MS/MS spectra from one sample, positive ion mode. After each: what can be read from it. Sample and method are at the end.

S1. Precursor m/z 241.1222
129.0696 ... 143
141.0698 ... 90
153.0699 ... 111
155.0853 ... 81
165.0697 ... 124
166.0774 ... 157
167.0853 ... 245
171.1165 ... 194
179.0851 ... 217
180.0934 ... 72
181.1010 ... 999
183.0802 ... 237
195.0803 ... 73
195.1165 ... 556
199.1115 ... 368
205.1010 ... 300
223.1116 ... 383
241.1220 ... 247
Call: Ion formula C16H17O2+; adduct and structure open. Confidence 1.00. Retention time: 2.6 min.
Peak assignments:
- 241.1220 C16H17O2+ precursor
- 223.1116 C16H15O+ (H2O lost)
- 205.1010 C16H13+ (2 H2O lost)
- 199.1115 C14H15O+ (C2H2O lost)
- 195.1165 C15H15+ (CH2O2 lost)
- 195.0803 C14H11O+ (C2H6O lost)
- 183.0802 C13H11O+ (C3H6O lost)
- 181.1010 C14H13+ (C2H4O2 lost)
- 179.0851 C14H11+ (C2H6O2 lost)
- 171.1165 C13H15+ (C3H2O2 lost)
- 167.0853 C13H11+ (C3H6O2 lost)
- 166.0774 C13H10+•
- 165.0697 C13H9+ (C3H8O2 lost)
- 155.0853 C12H11+ (C4H6O2 lost)
- 153.0699 C12H9+ (C4H8O2 lost)
- 141.0698 C11H9+
- 129.0696 C10H9+

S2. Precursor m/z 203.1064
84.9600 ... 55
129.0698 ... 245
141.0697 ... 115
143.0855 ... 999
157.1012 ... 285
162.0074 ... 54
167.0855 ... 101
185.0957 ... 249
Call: Ion formula C13H15O2+; adduct and structure open. Confidence 1.00. Retention time: 2.7 min.
Peak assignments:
- 185.0957 C13H13O+ (H2O lost)
- 167.0855 C13H11+ (2 H2O lost)
- 157.1012 C12H13+ (CH2O2 lost)
- 143.0855 C11H11+ (C2H4O2 lost)
- 141.0697 C11H9+ (C2H6O2 lost)
- 129.0698 C10H9+ (C3H6O2 lost)

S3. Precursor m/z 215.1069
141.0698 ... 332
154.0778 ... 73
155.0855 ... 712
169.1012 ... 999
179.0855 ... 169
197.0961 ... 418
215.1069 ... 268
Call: Ion formula C14H15O2+; adduct and structure open. Confidence 1.00. Retention time: 2.8 min.
Peak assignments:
- 215.1069 C14H15O2+ precursor
- 197.0961 C14H13O+ (H2O lost)
- 179.0855 C14H11+ (2 H2O lost)
- 169.1012 C13H13+ (CH2O2 lost)
- 155.0855 C12H11+ (C2H4O2 lost)
- 141.0698 C11H9+ (C3H6O2 lost)

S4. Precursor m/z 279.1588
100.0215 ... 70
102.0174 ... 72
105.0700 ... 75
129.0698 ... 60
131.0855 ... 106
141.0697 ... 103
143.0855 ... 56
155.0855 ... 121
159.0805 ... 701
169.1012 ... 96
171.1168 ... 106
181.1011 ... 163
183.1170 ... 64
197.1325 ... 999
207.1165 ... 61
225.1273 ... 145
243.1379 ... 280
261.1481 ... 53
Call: Ion formula C16H23O4+; adduct and structure open. Another ion of the same compound would help confirm this. Confidence 0.96. Retention time: 2.7 min.
Peak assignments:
- 261.1481 C16H21O3+ (H2O lost)
- 243.1379 C16H19O2+ (2 H2O lost)
- 225.1273 C16H17O+ (3 H2O lost)
- 207.1165 C16H15+ (H8O4 lost)
- 197.1325 C15H17+ (CH6O4 lost)
- 183.1170 C14H15+ (C2H8O4 lost)
- 181.1011 C14H13+ (C2H10O4 lost)
- 171.1168 C13H15+
- 169.1012 C13H13+
- 159.0805 C11H11O+
- 143.0855 C11H11+
- 141.0697 C11H9+
- 131.0855 C10H11+
- 129.0698 C10H9+
- 105.0700 C8H9+

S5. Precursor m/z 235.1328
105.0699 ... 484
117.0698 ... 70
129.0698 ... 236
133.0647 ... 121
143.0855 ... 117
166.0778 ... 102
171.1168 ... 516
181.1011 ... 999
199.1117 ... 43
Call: Ion formula C14H19O3+; adduct and structure open. Confidence 1.00. Retention time: 2.7 min.
Peak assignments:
- 199.1117 C14H15O+ (2 H2O lost)
- 181.1011 C14H13+ (3 H2O lost)
- 171.1168 C13H15+ (CH2O2 + H2O lost)
- 166.0778 C13H10+•
- 143.0855 C11H11+ (C3H8O3 lost)
- 133.0647 C9H9O+
- 129.0698 C10H9+
- 117.0698 C9H9+
- 105.0699 C8H9+

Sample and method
Sample origin: Pseudomonas
Acquired on: Q Exactive
Study design: Bioactivity-guided fractionation of a crude Pseudomonas extract. The extract was separated by solid-phase extraction steps and numbered fractions, which were analysed by LC-MS/MS.
Sample: fraction: 1
Dataset: Fractions Pseudomonas
